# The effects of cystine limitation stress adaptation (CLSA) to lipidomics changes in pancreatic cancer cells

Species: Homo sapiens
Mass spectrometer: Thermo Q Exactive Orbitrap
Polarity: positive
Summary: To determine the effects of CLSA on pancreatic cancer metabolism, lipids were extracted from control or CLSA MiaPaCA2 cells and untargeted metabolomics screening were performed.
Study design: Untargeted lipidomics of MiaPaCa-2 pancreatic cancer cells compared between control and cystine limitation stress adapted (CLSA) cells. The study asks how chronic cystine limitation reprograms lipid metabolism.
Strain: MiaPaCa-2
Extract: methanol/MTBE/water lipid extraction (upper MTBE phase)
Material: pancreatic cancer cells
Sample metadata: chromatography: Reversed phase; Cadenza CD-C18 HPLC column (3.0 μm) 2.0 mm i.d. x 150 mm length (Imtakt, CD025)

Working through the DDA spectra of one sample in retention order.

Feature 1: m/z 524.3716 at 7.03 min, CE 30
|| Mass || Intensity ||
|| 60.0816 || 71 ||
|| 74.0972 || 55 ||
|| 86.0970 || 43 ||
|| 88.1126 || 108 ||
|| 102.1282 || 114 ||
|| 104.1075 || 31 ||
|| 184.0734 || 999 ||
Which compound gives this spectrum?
Ion formula C26H55NO7P+; adduct and structure open. Likely class: Glycerophospholipids.
Peak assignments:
  184.0734 = C5H15NO4P+
  102.1282 = C6H16N+
  88.1126 = C5H14N+
  86.0970 = C5H12N+
  74.0972 = C4H12N+
  60.0816 = C3H10N+

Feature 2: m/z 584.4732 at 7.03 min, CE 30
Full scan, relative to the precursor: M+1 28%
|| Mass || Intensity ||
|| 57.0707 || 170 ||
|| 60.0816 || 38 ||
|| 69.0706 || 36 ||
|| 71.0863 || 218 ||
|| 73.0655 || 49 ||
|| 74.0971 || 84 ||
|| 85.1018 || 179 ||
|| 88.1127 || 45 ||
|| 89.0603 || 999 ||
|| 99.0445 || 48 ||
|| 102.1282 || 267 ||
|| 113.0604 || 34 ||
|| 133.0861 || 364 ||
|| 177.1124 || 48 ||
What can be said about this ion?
Ion formula C30H66NO9+; adduct and structure open. Likely class: Organooxygen compounds.
Peak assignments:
  177.1124 = C8H17O4+
  133.0861 = C6H13O3+
  99.0445 = C5H7O2+
  89.0603 = C4H9O2+
  85.1018 = C6H13+
  73.0655 = C4H9O+
  71.0863 = C5H11+
  57.0707 = C4H9+

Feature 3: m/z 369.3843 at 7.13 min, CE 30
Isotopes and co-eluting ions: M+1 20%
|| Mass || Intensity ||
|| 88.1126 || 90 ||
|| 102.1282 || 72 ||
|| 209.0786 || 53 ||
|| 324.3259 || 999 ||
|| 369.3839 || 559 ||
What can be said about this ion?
Formula C23H48N2O ([M+H]+), rings plus double bonds: 1. No structure assigned.
Peak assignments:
  369.3839 = precursor
  324.3259 = C21H42NO+
  102.1282 = C6H16N+
  88.1126 = C5H14N+

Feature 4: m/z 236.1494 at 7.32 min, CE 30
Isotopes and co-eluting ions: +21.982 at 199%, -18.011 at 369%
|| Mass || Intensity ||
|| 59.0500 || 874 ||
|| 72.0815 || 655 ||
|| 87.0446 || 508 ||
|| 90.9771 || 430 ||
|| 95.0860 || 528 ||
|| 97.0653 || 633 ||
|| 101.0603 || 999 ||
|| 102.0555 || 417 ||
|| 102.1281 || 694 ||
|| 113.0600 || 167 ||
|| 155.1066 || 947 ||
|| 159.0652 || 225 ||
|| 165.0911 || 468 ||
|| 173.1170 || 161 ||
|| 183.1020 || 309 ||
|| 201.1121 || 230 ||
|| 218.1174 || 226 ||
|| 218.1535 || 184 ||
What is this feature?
Ion formula C10H22NO5+; adduct and structure open.
Peak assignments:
  201.1121 = C10H17O4+
  183.1020 = C10H15O3+
  173.1170 = C9H17O3+
  165.0911 = C10H13O2+
  159.0652 = C7H11O4+
  155.1066 = C9H15O2+
  113.0600 = C6H9O2+
  101.0603 = C5H9O2+
  97.0653 = C6H9O+
  95.0860 = C7H11+
  87.0446 = C4H7O2+
  59.0500 = C3H7O+

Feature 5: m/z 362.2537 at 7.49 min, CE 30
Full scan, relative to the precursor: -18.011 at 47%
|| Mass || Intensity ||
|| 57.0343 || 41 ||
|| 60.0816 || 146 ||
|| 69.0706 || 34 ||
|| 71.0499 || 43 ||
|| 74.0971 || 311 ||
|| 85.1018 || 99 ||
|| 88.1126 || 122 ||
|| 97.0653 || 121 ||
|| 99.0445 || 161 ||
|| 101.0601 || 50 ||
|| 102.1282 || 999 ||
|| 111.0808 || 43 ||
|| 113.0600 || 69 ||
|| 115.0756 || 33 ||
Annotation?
Ion formula C18H36NO6+; adduct and structure open.
Peak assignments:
  113.0600 = C6H9O2+
  111.0808 = C7H11O+
  101.0601 = C5H9O2+
  99.0445 = C5H7O2+
  97.0653 = C6H9O+
  85.1018 = C6H13+
  71.0499 = C4H7O+
  57.0343 = C3H5O+

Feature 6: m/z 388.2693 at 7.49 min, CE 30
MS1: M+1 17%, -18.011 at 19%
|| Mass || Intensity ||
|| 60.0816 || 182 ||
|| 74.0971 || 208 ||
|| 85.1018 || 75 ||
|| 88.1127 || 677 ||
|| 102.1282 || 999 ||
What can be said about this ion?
Best ion formula, uncertain: C20H38NO6+.
Peak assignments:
  85.1018 = C6H13+

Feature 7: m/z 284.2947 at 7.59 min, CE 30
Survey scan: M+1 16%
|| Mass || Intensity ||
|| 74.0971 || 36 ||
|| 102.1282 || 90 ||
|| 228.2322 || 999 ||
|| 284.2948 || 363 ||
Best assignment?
C18H38NO+; most likely C18H37NO as [M+H]+. No structure assigned.
Peak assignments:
  284.2948 = precursor
  228.2322 = C14H30NO+
  102.1282 = C6H16N+

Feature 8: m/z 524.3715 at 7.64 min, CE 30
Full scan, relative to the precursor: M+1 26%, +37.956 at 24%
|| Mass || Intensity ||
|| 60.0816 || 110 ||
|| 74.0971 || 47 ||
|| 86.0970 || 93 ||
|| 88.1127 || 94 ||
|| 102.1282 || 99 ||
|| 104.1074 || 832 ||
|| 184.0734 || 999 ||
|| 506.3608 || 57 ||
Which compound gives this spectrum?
[M+H]+ of LPC 18:0, C26H54NO7P (rule-based lipid annotation).
Peak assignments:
  506.3608 = C26H53NO6P+
  184.0734 = C5H15NO4P+
  104.1074 = C5H14NO+
  102.1282 = C6H16N+
  88.1127 = C5H14N+
  86.0970 = C5H12N+
  74.0971 = C4H12N+
  60.0816 = C3H10N+

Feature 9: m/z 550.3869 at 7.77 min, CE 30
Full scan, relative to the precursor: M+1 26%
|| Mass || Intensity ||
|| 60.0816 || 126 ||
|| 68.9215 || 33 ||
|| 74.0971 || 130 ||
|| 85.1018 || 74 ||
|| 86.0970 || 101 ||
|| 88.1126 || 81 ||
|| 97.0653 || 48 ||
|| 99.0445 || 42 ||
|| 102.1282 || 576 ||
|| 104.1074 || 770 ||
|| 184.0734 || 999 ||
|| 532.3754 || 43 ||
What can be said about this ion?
Level 3: LPC 20:1 | C28H56NO7P | [M+H]+.
Peak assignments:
  532.3754 = C28H55NO6P+
  184.0734 = C5H15NO4P+
  104.1074 = C5H14NO+
  102.1282 = C6H16N+
  99.0445 = C5H7O2+
  97.0653 = C6H9O+
  88.1126 = C5H14N+
  86.0970 = C5H12N+
  85.1018 = C6H13+
  74.0971 = C4H12N+
  60.0816 = C3H10N+

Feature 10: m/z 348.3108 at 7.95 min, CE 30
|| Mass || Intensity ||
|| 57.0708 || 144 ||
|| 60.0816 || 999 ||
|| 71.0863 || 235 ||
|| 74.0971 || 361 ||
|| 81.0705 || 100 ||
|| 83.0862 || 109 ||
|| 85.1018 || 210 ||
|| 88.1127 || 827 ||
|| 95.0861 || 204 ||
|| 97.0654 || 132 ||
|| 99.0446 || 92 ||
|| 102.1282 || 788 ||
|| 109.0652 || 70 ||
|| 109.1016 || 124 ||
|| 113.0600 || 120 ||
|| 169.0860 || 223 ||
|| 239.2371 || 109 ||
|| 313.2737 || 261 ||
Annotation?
Ion formula C19H42NO4+; adduct and structure open.
Peak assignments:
  313.2737 = C19H37O3+
  239.2371 = C16H31O+
  113.0600 = C6H9O2+
  109.1016 = C8H13+
  109.0652 = C7H9O+
  99.0446 = C5H7O2+
  97.0654 = C6H9O+
  95.0861 = C7H11+
  85.1018 = C6H13+
  83.0862 = C6H11+
  81.0705 = C6H9+
  71.0863 = C5H11+
  57.0708 = C4H9+

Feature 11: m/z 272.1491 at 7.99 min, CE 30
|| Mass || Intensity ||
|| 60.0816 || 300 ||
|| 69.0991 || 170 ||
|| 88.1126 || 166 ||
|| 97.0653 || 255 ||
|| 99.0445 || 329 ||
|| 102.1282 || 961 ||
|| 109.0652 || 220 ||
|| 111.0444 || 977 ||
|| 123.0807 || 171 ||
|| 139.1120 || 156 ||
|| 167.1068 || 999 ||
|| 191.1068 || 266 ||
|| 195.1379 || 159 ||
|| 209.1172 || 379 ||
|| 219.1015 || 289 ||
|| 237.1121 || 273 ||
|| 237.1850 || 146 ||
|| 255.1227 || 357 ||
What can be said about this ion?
Ion formula C13H22NO5+; adduct and structure open.
Peak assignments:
  255.1227 = C13H19O5+
  237.1121 = C13H17O4+
  219.1015 = C13H15O3+
  209.1172 = C12H17O3+
  195.1379 = C12H19O2+
  191.1068 = C12H15O2+
  167.1068 = C10H15O2+
  139.1120 = C9H15O+
  123.0807 = C8H11O+
  111.0444 = C6H7O2+
  109.0652 = C7H9O+
  99.0445 = C5H7O2+
  97.0653 = C6H9O+

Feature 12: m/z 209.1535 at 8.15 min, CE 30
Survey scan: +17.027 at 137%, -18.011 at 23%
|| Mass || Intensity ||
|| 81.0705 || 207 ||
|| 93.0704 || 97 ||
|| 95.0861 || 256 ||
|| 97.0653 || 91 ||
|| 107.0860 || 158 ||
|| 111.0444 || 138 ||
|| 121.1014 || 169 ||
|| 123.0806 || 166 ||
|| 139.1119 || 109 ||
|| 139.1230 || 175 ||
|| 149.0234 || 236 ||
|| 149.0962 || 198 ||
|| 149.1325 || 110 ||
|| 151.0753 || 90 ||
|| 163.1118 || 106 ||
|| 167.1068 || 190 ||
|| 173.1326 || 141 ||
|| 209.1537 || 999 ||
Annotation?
Ion formula C13H21O2+; adduct and structure open.
Peak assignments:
  209.1537 = precursor
  173.1326 = C13H17+
  167.1068 = C10H15O2+
  163.1118 = C11H15O+
  151.0753 = C9H11O2+
  149.1325 = C11H17+
  149.0962 = C10H13O+
  139.1119 = C9H15O+
  123.0806 = C8H11O+
  121.1014 = C9H13+
  111.0444 = C6H7O2+
  107.0860 = C8H11+
  97.0653 = C6H9O+
  95.0861 = C7H11+
  93.0704 = C7H9+
  81.0705 = C6H9+

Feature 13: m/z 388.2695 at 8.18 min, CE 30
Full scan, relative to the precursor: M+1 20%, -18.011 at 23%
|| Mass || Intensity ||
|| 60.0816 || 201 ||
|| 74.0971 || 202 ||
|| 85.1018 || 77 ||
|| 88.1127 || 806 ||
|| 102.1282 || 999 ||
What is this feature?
Best ion formula, uncertain: C20H38NO6+.
Peak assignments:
  85.1018 = C6H13+

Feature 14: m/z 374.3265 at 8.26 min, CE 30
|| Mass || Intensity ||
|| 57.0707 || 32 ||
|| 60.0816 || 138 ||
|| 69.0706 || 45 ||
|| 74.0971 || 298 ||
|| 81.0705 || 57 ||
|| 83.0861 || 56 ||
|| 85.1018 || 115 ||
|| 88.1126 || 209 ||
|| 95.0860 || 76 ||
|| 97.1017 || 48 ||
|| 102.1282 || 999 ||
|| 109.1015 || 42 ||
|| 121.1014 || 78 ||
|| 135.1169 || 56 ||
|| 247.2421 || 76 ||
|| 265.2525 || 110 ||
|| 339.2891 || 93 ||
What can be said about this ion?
Ion formula C21H44NO4+; adduct and structure open.
Peak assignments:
  339.2891 = C21H39O3+
  265.2525 = C18H33O+
  247.2421 = C18H31+
  135.1169 = C10H15+
  121.1014 = C9H13+
  109.1015 = C8H13+
  97.1017 = C7H13+
  95.0860 = C7H11+
  85.1018 = C6H13+
  83.0861 = C6H11+
  81.0705 = C6H9+
  69.0706 = C5H9+

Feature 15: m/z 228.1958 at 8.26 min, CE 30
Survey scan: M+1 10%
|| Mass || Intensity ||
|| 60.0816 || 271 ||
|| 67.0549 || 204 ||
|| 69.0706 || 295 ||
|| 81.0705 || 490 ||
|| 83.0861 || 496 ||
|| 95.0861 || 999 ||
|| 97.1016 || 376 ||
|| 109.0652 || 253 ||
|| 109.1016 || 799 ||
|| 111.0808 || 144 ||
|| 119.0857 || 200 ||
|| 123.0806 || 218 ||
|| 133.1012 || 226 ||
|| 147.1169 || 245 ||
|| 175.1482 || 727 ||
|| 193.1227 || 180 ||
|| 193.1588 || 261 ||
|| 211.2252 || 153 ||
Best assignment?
Ion formula C13H26NO2+; adduct and structure open. Likely class: Fatty Acyls.
Peak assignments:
  193.1588 = C13H21O+
  175.1482 = C13H19+
  147.1169 = C11H15+
  133.1012 = C10H13+
  123.0806 = C8H11O+
  119.0857 = C9H11+
  111.0808 = C7H11O+
  109.1016 = C8H13+
  109.0652 = C7H9O+
  97.1016 = C7H13+
  95.0861 = C7H11+
  83.0861 = C6H11+
  81.0705 = C6H9+
  69.0706 = C5H9+
  67.0549 = C5H7+
  60.0816 = C3H10N+

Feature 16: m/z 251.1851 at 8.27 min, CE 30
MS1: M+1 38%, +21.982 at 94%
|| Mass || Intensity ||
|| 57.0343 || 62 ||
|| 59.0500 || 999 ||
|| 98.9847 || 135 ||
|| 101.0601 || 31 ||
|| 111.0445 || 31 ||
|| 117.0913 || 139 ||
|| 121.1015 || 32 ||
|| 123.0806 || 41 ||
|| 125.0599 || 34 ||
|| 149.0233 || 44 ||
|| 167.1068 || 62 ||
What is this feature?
Unknown.

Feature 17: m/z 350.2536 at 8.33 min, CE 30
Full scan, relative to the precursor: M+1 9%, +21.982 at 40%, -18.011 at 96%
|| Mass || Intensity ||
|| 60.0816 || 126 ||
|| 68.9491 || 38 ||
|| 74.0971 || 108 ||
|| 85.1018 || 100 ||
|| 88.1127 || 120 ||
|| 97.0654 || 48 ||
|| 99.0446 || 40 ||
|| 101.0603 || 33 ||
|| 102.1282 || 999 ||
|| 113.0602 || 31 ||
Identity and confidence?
Best ion formula, uncertain: C17H36NO6+.
Peak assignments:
  97.0654 = C6H9O+
  85.1018 = C6H13+

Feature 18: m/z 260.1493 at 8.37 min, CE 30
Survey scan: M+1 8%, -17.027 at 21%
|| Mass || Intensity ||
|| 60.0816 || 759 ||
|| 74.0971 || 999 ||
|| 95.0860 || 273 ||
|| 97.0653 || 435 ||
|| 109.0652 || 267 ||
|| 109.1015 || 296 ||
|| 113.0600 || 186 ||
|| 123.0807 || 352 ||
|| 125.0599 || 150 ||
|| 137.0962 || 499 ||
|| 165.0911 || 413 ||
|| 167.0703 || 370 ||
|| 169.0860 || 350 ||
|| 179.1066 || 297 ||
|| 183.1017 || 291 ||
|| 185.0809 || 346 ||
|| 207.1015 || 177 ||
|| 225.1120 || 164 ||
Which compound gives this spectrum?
Ion formula C12H22NO5+; adduct and structure open.
Peak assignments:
  225.1120 = C12H17O4+
  207.1015 = C12H15O3+
  185.0809 = C9H13O4+
  183.1017 = C10H15O3+
  179.1066 = C11H15O2+
  169.0860 = C9H13O3+
  167.0703 = C9H11O3+
  165.0911 = C10H13O2+
  137.0962 = C9H13O+
  125.0599 = C7H9O2+
  123.0807 = C8H11O+
  113.0600 = C6H9O2+
  109.1015 = C8H13+
  109.0652 = C7H9O+
  97.0653 = C6H9O+
  95.0860 = C7H11+

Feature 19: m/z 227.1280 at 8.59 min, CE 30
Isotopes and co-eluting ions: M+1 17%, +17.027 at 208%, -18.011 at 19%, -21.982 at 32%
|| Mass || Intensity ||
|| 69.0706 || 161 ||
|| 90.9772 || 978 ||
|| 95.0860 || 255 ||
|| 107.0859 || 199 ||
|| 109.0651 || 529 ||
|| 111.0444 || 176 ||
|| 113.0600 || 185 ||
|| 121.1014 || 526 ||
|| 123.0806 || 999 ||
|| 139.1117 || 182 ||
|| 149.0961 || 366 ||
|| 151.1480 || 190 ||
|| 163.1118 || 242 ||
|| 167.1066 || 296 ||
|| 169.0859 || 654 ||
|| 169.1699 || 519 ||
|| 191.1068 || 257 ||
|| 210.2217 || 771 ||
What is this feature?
C12H19O4+; most likely C12H18O4 as [M+H]+. No structure assigned.
Peak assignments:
  191.1068 = C12H15O2+
  169.0859 = C9H13O3+
  167.1066 = C10H15O2+
  163.1118 = C11H15O+
  149.0961 = C10H13O+
  139.1117 = C9H15O+
  123.0806 = C8H11O+
  121.1014 = C9H13+
  113.0600 = C6H9O2+
  111.0444 = C6H7O2+
  109.0651 = C7H9O+
  107.0859 = C8H11+
  95.0860 = C7H11+
  69.0706 = C5H9+

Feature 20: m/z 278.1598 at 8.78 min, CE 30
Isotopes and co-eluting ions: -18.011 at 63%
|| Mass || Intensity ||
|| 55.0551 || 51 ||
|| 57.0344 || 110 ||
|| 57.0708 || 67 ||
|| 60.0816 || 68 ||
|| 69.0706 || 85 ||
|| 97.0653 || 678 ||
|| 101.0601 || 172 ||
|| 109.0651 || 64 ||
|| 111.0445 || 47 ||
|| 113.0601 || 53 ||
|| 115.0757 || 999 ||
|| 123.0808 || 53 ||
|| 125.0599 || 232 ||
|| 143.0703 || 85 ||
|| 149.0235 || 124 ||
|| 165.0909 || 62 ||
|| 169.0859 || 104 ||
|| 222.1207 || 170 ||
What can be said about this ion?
C12H24NO6+; most likely C12H20O6 as [M+NH4]+. No structure assigned.
Peak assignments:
  169.0859 = C9H13O3+
  165.0909 = C10H13O2+
  149.0235 = C8H5O3+
  143.0703 = C7H11O3+
  125.0599 = C7H9O2+
  123.0808 = C8H11O+
  115.0757 = C6H11O2+
  113.0601 = C6H9O2+
  111.0445 = C6H7O2+
  109.0651 = C7H9O+
  101.0601 = C5H9O2+
  97.0653 = C6H9O+
  69.0706 = C5H9+
  57.0708 = C4H9+
  57.0344 = C3H5O+
  55.0551 = C4H7+

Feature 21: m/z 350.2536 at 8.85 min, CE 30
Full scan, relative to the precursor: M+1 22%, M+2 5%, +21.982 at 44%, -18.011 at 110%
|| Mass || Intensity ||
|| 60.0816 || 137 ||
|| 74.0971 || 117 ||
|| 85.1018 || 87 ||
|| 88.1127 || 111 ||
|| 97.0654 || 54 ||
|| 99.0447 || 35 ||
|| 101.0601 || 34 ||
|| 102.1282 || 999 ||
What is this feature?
Best ion formula, uncertain: C17H36NO6+.
Peak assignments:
  97.0654 = C6H9O+
  85.1018 = C6H13+

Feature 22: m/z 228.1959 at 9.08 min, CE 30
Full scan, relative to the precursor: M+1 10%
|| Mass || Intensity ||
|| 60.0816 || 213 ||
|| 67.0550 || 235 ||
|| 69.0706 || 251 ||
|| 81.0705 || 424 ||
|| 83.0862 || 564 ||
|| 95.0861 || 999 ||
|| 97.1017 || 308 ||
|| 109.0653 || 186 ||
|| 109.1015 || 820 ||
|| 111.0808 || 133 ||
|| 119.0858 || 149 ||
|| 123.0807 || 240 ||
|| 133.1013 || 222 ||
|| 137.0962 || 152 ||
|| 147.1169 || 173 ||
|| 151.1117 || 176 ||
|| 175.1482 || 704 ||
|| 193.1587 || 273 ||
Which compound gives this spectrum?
Ion formula C13H26NO2+; adduct and structure open. Likely class: Fatty Acyls.
Peak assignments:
  193.1587 = C13H21O+
  175.1482 = C13H19+
  151.1117 = C10H15O+
  147.1169 = C11H15+
  133.1013 = C10H13+
  123.0807 = C8H11O+
  119.0858 = C9H11+
  111.0808 = C7H11O+
  109.1015 = C8H13+
  109.0653 = C7H9O+
  97.1017 = C7H13+
  95.0861 = C7H11+
  83.0862 = C6H11+
  81.0705 = C6H9+
  69.0706 = C5H9+
  67.0550 = C5H7+
  60.0816 = C3H10N+

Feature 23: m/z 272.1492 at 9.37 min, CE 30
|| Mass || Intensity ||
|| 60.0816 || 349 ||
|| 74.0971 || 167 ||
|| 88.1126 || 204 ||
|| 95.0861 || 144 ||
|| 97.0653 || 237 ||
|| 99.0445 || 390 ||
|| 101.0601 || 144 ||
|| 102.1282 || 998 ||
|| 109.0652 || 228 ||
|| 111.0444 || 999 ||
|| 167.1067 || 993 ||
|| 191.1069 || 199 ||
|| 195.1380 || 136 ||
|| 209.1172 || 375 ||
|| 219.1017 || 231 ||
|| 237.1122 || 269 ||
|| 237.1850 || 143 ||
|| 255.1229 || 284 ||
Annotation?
Ion formula C13H22NO5+; adduct and structure open.
Peak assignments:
  255.1229 = C13H19O5+
  237.1122 = C13H17O4+
  219.1017 = C13H15O3+
  209.1172 = C12H17O3+
  195.1380 = C12H19O2+
  191.1069 = C12H15O2+
  167.1067 = C10H15O2+
  111.0444 = C6H7O2+
  109.0652 = C7H9O+
  101.0601 = C5H9O2+
  99.0445 = C5H7O2+
  97.0653 = C6H9O+
  95.0861 = C7H11+

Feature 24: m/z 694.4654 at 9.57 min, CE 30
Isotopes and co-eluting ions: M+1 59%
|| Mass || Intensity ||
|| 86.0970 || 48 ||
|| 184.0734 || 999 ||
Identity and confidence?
[M]+ of PC 27:1;O2, C35H69NO10P.
Peak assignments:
  184.0734 = C5H15NO4P+
  86.0970 = C5H12N+

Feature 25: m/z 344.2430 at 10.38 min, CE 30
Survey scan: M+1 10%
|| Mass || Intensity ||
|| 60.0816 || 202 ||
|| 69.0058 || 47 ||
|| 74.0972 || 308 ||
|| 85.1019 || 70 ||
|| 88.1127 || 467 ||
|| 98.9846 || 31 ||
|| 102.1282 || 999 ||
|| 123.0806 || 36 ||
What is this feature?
Best ion formula, uncertain: C18H34NO5+.
Peak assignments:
  102.1282 = C6H16N+
  88.1127 = C5H14N+
  85.1019 = C6H13+
  74.0972 = C4H12N+
  60.0816 = C3H10N+

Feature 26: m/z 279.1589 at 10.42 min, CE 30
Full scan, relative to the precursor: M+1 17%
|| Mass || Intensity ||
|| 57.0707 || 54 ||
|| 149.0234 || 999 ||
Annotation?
C16H23O4+; most likely C16H22O4 as [M+H]+. No structure assigned. Likely class: Benzene and substituted derivatives.
Chance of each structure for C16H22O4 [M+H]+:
  Dibutyl phthalate, CCCCOC(=O)c1ccccc1C(=O)OCCCC (0.30)
  Diisobutyl phthalate, CC(C)COC(=O)c1ccccc1C(=O)OCC(C)C (0.11)
  something else (0.59)
Peak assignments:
  149.0234 = C8H5O3+
  57.0707 = C4H9+

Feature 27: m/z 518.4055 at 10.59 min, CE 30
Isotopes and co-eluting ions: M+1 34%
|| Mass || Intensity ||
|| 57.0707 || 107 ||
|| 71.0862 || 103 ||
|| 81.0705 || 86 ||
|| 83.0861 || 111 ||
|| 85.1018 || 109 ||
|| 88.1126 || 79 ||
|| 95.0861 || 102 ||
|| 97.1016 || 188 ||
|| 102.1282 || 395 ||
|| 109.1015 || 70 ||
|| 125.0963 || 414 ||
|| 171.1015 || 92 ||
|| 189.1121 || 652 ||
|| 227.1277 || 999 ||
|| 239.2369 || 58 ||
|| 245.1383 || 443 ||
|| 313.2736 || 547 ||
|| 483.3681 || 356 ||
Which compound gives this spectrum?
Ion formula C28H56NO7+; adduct and structure open.
Peak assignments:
  483.3681 = C28H51O6+
  313.2736 = C19H37O3+
  245.1383 = C12H21O5+
  239.2369 = C16H31O+
  227.1277 = C12H19O4+
  189.1121 = C9H17O4+
  171.1015 = C9H15O3+
  125.0963 = C8H13O+
  109.1015 = C8H13+
  97.1016 = C7H13+
  95.0861 = C7H11+
  85.1018 = C6H13+
  83.0861 = C6H11+
  81.0705 = C6H9+
  71.0862 = C5H11+
  57.0707 = C4H9+

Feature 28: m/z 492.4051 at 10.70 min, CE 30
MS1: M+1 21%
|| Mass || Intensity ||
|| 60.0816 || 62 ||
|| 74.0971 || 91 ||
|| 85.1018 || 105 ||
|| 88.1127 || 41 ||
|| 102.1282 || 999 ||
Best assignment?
Best ion formula, uncertain: C30H54NO4+.
Peak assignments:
  85.1018 = C6H13+

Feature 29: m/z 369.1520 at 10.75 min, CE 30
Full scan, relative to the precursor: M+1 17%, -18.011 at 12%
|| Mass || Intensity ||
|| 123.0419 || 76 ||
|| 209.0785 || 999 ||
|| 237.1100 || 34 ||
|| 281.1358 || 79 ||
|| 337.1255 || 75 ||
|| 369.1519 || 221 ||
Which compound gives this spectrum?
C16H26NaO8+; most likely C16H26O8 as [M+Na]+. No structure assigned.
Peak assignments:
  369.1519 = precursor
  337.1255 = C15H22NaO7+
  281.1358 = C13H22NaO5+
  209.0785 = C9H14NaO4+
  123.0419 = C5H8NaO2+
